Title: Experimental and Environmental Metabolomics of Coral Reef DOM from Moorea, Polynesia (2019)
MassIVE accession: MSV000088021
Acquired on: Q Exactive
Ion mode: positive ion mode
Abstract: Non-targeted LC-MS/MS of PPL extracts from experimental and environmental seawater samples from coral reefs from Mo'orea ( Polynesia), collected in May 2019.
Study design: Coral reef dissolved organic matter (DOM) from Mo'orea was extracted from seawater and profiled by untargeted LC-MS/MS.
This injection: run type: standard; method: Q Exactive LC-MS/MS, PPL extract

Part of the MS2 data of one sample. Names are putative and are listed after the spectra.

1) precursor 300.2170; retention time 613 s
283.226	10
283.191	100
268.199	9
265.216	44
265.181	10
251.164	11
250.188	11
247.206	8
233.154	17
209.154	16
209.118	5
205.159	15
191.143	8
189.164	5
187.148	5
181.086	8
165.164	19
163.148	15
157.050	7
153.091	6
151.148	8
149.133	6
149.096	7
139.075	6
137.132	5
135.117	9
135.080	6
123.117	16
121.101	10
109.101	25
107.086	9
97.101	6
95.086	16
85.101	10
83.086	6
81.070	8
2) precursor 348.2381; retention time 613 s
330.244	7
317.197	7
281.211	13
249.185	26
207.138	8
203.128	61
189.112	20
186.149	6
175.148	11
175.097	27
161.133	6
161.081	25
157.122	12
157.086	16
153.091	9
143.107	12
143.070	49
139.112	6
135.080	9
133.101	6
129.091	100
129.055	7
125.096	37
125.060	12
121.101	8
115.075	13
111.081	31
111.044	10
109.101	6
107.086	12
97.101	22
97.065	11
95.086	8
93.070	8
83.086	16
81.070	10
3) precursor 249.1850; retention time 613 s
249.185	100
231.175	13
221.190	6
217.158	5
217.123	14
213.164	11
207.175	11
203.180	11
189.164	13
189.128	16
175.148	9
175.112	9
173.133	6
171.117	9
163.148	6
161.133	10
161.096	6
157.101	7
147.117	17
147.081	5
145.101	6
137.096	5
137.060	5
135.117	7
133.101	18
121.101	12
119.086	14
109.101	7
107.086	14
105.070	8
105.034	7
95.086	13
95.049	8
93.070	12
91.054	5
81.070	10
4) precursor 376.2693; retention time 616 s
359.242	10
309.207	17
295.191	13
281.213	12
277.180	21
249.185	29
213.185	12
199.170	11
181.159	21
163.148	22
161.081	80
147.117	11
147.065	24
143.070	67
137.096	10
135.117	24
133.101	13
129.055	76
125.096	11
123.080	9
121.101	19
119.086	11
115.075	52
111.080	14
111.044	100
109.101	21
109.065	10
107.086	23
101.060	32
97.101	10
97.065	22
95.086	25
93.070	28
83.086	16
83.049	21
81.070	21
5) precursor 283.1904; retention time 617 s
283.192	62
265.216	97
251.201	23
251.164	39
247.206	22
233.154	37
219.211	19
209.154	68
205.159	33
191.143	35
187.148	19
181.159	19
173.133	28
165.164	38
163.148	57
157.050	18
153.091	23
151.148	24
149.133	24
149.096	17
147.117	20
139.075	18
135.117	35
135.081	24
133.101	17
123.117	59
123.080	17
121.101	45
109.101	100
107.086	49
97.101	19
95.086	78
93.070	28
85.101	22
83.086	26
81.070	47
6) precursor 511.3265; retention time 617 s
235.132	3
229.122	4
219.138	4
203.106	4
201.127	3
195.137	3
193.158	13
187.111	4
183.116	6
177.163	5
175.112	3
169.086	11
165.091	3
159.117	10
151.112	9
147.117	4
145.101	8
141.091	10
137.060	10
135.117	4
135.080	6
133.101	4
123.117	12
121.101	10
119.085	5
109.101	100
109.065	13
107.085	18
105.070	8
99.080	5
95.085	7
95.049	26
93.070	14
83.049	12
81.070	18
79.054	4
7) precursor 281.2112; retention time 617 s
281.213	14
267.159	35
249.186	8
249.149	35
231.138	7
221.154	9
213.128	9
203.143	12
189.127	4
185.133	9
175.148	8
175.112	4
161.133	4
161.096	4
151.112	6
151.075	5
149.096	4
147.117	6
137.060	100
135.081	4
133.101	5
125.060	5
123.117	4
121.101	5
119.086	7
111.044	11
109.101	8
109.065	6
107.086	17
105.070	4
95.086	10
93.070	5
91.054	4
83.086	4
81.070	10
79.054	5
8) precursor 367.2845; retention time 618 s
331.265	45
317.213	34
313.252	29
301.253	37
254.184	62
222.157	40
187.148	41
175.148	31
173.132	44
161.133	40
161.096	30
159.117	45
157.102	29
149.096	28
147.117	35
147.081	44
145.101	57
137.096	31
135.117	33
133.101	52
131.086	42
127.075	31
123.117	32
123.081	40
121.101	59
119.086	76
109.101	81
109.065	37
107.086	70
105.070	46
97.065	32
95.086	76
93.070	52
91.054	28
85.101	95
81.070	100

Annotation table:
1 (300.2170): Ion C16H30NO4+, likely [M+NH4]+ of C16H26O4; structure open. (p = 0.98).
Peaks:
283.191 C16H27O4+ (loss of NH3)
265.181 C16H25O3+ (loss of H2O + NH3)
251.164 C15H23O3+ (loss of CH7NO)
233.154 C15H21O2+ (loss of CH9NO2)
209.154 C13H21O2+ (loss of C3H9NO2)
205.159 C14H21O+ (loss of C2H9NO3)
191.143 C13H19O+ (loss of C3H11NO3)
189.164 C14H21+ (loss of C2H9NO4)
187.148 C14H19+ (loss of C2H11NO4)
165.164 C12H21+ (loss of C4H9NO4)
163.148 C12H19+ (loss of C4H11NO4)
157.050 C7H9O4+ (loss of C9H21N)
153.091 C9H13O2+ (loss of C7H17NO2)
151.148 C11H19+ (loss of C5H11NO4)
149.133 C11H17+ (loss of C5H13NO4)
149.096 C10H13O+ (loss of C6H17NO3)
139.075 C8H11O2+ (loss of C8H19NO2)
137.132 C10H17+ (loss of C6H13NO4)
135.117 C10H15+ (loss of C6H15NO4)
135.080 C9H11O+ (loss of C7H19NO3)
123.117 C9H15+ (loss of C7H15NO4)
121.101 C9H13+ (loss of C7H17NO4)
109.101 C8H13+ (loss of C8H17NO4)
107.086 C8H11+ (loss of C8H19NO4)
97.101 C7H13+
95.086 C7H11+
85.101 C6H13+
83.086 C6H11+
81.070 C6H9+
2 (348.2381): Composition C17H34NO6+; not identified further.
Peaks:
317.197 C16H29O6+ (loss of CH5N)
249.185 C16H25O2+ (loss of CH9NO4)
203.128 C10H19O4+ (loss of C7H15NO2)
189.112 C9H17O4+ (loss of C8H17NO2)
186.149 C10H20NO2+ (loss of C7H14O4)
175.148 C13H19+ (loss of C4H15NO6)
175.097 C8H15O4+ (loss of C9H19NO2)
161.133 C12H17+ (loss of C5H17NO6)
161.081 C7H13O4+ (loss of C10H21NO2)
157.122 C9H17O2+ (loss of C8H17NO4)
157.086 C8H13O3+ (loss of C9H21NO3)
153.091 C9H13O2+ (loss of C8H21NO4)
143.107 C8H15O2+
143.070 C7H11O3+
139.112 C9H15O+
135.080 C9H11O+
133.101 C10H13+
129.091 C7H13O2+
129.055 C6H9O3+
125.096 C8H13O+
125.060 C7H9O2+
121.101 C9H13+
115.075 C6H11O2+
111.081 C7H11O+
111.044 C6H7O2+
109.101 C8H13+
107.086 C8H11+
97.101 C7H13+
97.065 C6H9O+
95.086 C7H11+
93.070 C7H9+
83.086 C6H11+
81.070 C6H9+
3 (249.1850): Composition C16H25O2+; not identified further.
Peaks:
249.185 C16H25O2+ (precursor)
231.175 C16H23O+ (loss of H2O)
221.190 C15H25O+ (loss of CO)
217.158 C15H21O+ (loss of CH4O)
213.164 C16H21+ (loss of 2 H2O)
207.175 C14H23O+ (loss of C2H2O)
203.180 C15H23+ (loss of CH2O2)
189.164 C14H21+ (loss of C2H4O2)
189.128 C13H17O+ (loss of C3H8O)
175.148 C13H19+ (loss of C3H6O2)
175.112 C12H15O+ (loss of C4H10O)
173.133 C13H17+ (loss of C3H8O2)
171.117 C13H15+ (loss of C3H10O2)
163.148 C12H19+ (loss of C4H6O2)
161.133 C12H17+ (loss of C4H8O2)
161.096 C11H13O+ (loss of C5H12O)
147.117 C11H15+ (loss of C5H10O2)
147.081 C10H11O+ (loss of C6H14O)
145.101 C11H13+ (loss of C5H12O2)
137.096 C9H13O+ (loss of C7H12O)
137.060 C8H9O2+ (loss of C8H16)
135.117 C10H15+ (loss of C6H10O2)
133.101 C10H13+ (loss of C6H12O2)
121.101 C9H13+ (loss of C7H12O2)
119.086 C9H11+ (loss of C7H14O2)
109.101 C8H13+ (loss of C8H12O2)
107.086 C8H11+ (loss of C8H14O2)
105.070 C8H9+ (loss of C8H16O2)
105.034 C7H5O+ (loss of C9H20O)
95.086 C7H11+ (loss of C9H14O2)
95.049 C6H7O+ (loss of C10H18O)
93.070 C7H9+ (loss of C9H16O2)
91.054 C7H7+ (loss of C9H18O2)
81.070 C6H9+ (loss of C10H16O2)
4 (376.2693): Ion C19H38NO6+, likely [M+NH4]+ of C19H34O6; structure open. Likely class: Fatty Acyls. (p = 0.97).
Peaks:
295.191 C17H27O4+ (loss of C2H11NO2)
277.180 C17H25O3+ (loss of C2H13NO3)
249.185 C16H25O2+ (loss of C3H13NO4)
213.185 C13H25O2+ (loss of C6H13NO4)
199.170 C12H23O2+ (loss of C7H15NO4)
181.159 C12H21O+ (loss of C7H17NO5)
163.148 C12H19+
161.081 C7H13O4+
147.117 C11H15+
147.065 C6H11O4+
143.070 C7H11O3+
137.096 C9H13O+
135.117 C10H15+
133.101 C10H13+
129.055 C6H9O3+
125.096 C8H13O+
123.080 C8H11O+
121.101 C9H13+
119.086 C9H11+
115.075 C6H11O2+
111.080 C7H11O+
111.044 C6H7O2+
109.101 C8H13+
109.065 C7H9O+
107.086 C8H11+
101.060 C5H9O2+
97.101 C7H13+
97.065 C6H9O+
95.086 C7H11+
93.070 C7H9+
83.086 C6H11+
83.049 C5H7O+
81.070 C6H9+
5 (283.1904): Composition C16H27O4+; not identified further. (p = 1.00) Possibly an in-source product of 1.
Peaks:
283.192 C16H27O4+ (precursor)
251.164 C15H23O3+ (loss of CH4O)
233.154 C15H21O2+ (loss of CH6O2)
209.154 C13H21O2+ (loss of C3H6O2)
205.159 C14H21O+ (loss of C2H6O3)
191.143 C13H19O+ (loss of C3H8O3)
187.148 C14H19+ (loss of C2H8O4)
181.159 C12H21O+ (loss of C4H6O3)
173.133 C13H17+ (loss of C3H10O4)
165.164 C12H21+ (loss of C4H6O4)
163.148 C12H19+ (loss of C4H8O4)
157.050 C7H9O4+ (loss of C9H18)
153.091 C9H13O2+ (loss of C7H14O2)
151.148 C11H19+ (loss of C5H8O4)
149.133 C11H17+ (loss of C5H10O4)
149.096 C10H13O+ (loss of C6H14O3)
147.117 C11H15+ (loss of C5H12O4)
139.075 C8H11O2+ (loss of C8H16O2)
135.117 C10H15+ (loss of C6H12O4)
135.081 C9H11O+ (loss of C7H16O3)
133.101 C10H13+ (loss of C6H14O4)
123.117 C9H15+ (loss of C7H12O4)
123.080 C8H11O+ (loss of C8H16O3)
121.101 C9H13+ (loss of C7H14O4)
109.101 C8H13+ (loss of C8H14O4)
107.086 C8H11+ (loss of C8H16O4)
97.101 C7H13+ (loss of C9H14O4)
95.086 C7H11+ (loss of C9H16O4)
93.070 C7H9+ (loss of C9H18O4)
85.101 C6H13+ (loss of C10H14O4)
83.086 C6H11+
81.070 C6H9+
6 (511.3265): Composition C28H47O8+; not identified further.
Peaks:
219.138 C14H19O2+
203.106 C13H15O2+
193.158 C13H21O+
187.111 C13H15O+
183.116 C14H15+
177.163 C13H21+
169.086 C9H13O3+
159.117 C12H15+
151.112 C10H15O+
145.101 C11H13+
141.091 C8H13O2+
137.060 C8H9O2+
135.117 C10H15+
135.080 C9H11O+
133.101 C10H13+
123.117 C9H15+
121.101 C9H13+
119.085 C9H11+
109.101 C8H13+
109.065 C7H9O+
107.085 C8H11+
105.070 C8H9+
99.080 C6H11O+
95.085 C7H11+
95.049 C6H7O+
93.070 C7H9+
83.049 C5H7O+
81.070 C6H9+
7 (281.2112): Composition C17H29O3+; not identified further.
Peaks:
281.213 C17H29O3+ (precursor)
249.186 C16H25O2+ (loss of CH4O)
221.154 C14H21O2+ (loss of C3H8O)
203.143 C14H19O+ (loss of C3H10O2)
185.133 C14H17+ (loss of C3H12O3)
175.148 C13H19+ (loss of C4H10O3)
161.133 C12H17+ (loss of C5H12O3)
151.112 C10H15O+ (loss of C7H14O2)
151.075 C9H11O2+ (loss of C8H18O)
147.117 C11H15+ (loss of C6H14O3)
137.060 C8H9O2+ (loss of C9H20O)
135.081 C9H11O+ (loss of C8H18O2)
133.101 C10H13+ (loss of C7H16O3)
125.060 C7H9O2+ (loss of C10H20O)
121.101 C9H13+ (loss of C8H16O3)
119.086 C9H11+ (loss of C8H18O3)
111.044 C6H7O2+ (loss of C11H22O)
109.101 C8H13+ (loss of C9H16O3)
109.065 C7H9O+ (loss of C10H20O2)
107.086 C8H11+ (loss of C9H18O3)
95.086 C7H11+ (loss of C10H18O3)
93.070 C7H9+ (loss of C10H20O3)
91.054 C7H7+ (loss of C10H22O3)
81.070 C6H9+
79.054 C6H7+
8 (367.2845): Ion C22H39O4+, likely [M+H]+ of C22H38O4; structure open.
Peaks:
313.252 C22H33O+ (loss of 3 H2O)
301.253 C21H33O+ (loss of CH6O3)
187.148 C14H19+ (loss of C8H20O4)
175.148 C13H19+ (loss of C9H20O4)
173.132 C13H17+ (loss of C9H22O4)
161.133 C12H17+
161.096 C11H13O+
159.117 C12H15+
157.102 C12H13+
149.096 C10H13O+
147.117 C11H15+
147.081 C10H11O+
145.101 C11H13+
137.096 C9H13O+
135.117 C10H15+
133.101 C10H13+
131.086 C10H11+
127.075 C7H11O2+
123.117 C9H15+
123.081 C8H11O+
121.101 C9H13+
119.086 C9H11+
109.101 C8H13+
109.065 C7H9O+
107.086 C8H11+
105.070 C8H9+
97.065 C6H9O+
95.086 C7H11+
93.070 C7H9+
91.054 C7H7+
85.101 C6H13+
81.070 C6H9+
